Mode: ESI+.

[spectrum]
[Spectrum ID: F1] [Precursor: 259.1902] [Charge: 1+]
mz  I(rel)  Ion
203.1280  100  C10H19O4+ (C4H8 lost)
139.1093  76
185.1175  26  C10H17O3+ (C4H10O lost)
157.1239  24
93.0716  16
97.1006  16  C7H13+ (C7H14O4 lost)
204.1336  16
83.0478  16  C5H7O+ (C9H20O3 lost)
122.1041  15
111.1181  13  C8H15+ (C6H12O4 lost)
Call: Likely formula C14H26O4 ([M+H]+, ion C14H27O4+). Likely class: Fatty Acyls. (p = 0.92). RT = 6.3 min

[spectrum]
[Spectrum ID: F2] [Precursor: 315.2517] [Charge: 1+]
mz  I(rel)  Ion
203.1268  100  C10H19O4+ (C8H16 lost)
259.1906  43  C14H27O4+ from *OC(=O)CCCCCCCCC(=O)OCCCC
139.1109  27  C9H15O+ (C9H20O3 lost)
121.0998  17  C9H13+ (C9H22O4 lost)
185.1163  11  C10H17O3+ (C8H18O lost)
204.1303  9
157.1183  9
149.0945  7  C10H13O+ (C8H22O3 lost)
97.1010  6  C7H13+
260.1936  6
Call: Level 2: Dibutyl sebacate | C18H34O4 | [M+H]+ | CCCCOC(=O)CCCCCCCCC(=O)OCCCC. Belongs to Lipids and lipid-like molecules / Fatty Acyls. RT = 6.3 min

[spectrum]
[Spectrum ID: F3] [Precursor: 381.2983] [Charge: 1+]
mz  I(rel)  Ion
109.1002  100  C8H13+
381.3000  54  C21H42NaO4+ precursor
127.1157  12
109.0445  10
245.1743  10  C13H25O4+ (C8H17Na lost)
255.9948  10
110.1028  9
128.1067  9
299.1429  9
339.0622  8
Call: The ion is C21H42NaO4+. Another ion of the same compound would help confirm this. (p = 0.91). RT = 7.0 min

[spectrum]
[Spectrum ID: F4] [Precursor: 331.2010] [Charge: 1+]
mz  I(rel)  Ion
188.0689  100  C11H10NO2+ (C8H17NO lost)
98.9848  54
159.0923  21  C10H11N2+ (C9H16O3 lost)
205.0977  20  C11H13N2O2+ (C8H14O lost)
189.0733  13
285.2006  11
174.9907  9
132.0762  7
144.0820  7  C10H10N+ (C9H17NO3 lost)
176.9854  6
Call: Likely formula C19H26N2O3 ([M+H]+, ion C19H27N2O3+). Likely class: Carboxylic acids and derivatives. (p = 0.95). RT = 3.7 min.
Structure candidates for C19H26N2O3 [M+H]+, most likely first: Trp-C8:0, CCCCCCCC(=O)NC(Cc1c[nH]c2ccccc12)C(=O)O 0.30; something else 0.70

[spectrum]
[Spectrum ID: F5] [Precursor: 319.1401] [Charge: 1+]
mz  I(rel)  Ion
273.1354  100  C14H17N4O2+ (CH2O2 lost)
178.0604  77  C8H8N3O2+ (C7H11NO2 lost)
206.0562  34  C9H8N3O3+ (C6H11NO lost)
319.1406  31  C15H19N4O4+ precursor
205.0722  28  C9H9N4O2+ (C6H10O2 lost)
160.0494  21  C8H6N3O+ (C7H13NO3 lost)
274.1312  15
132.0561  12  C7H6N3+ (C8H13NO4 lost)
118.0396  6  C6H4N3+
188.0462  5
Call: Likely formula C15H18N4O4 ([M+H]+, ion C15H19N4O4+). Likely class: Carboxylic acids and derivatives. (p = 0.98). RT = 2.9 min

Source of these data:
Species named by the depositors: Escherichia coli
MS platform: maXis 4G
Study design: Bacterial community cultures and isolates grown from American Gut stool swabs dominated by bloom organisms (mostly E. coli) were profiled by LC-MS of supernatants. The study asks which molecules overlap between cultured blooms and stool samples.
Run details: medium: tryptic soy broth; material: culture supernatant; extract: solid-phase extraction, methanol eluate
Dataset: AMG Bloom Attack
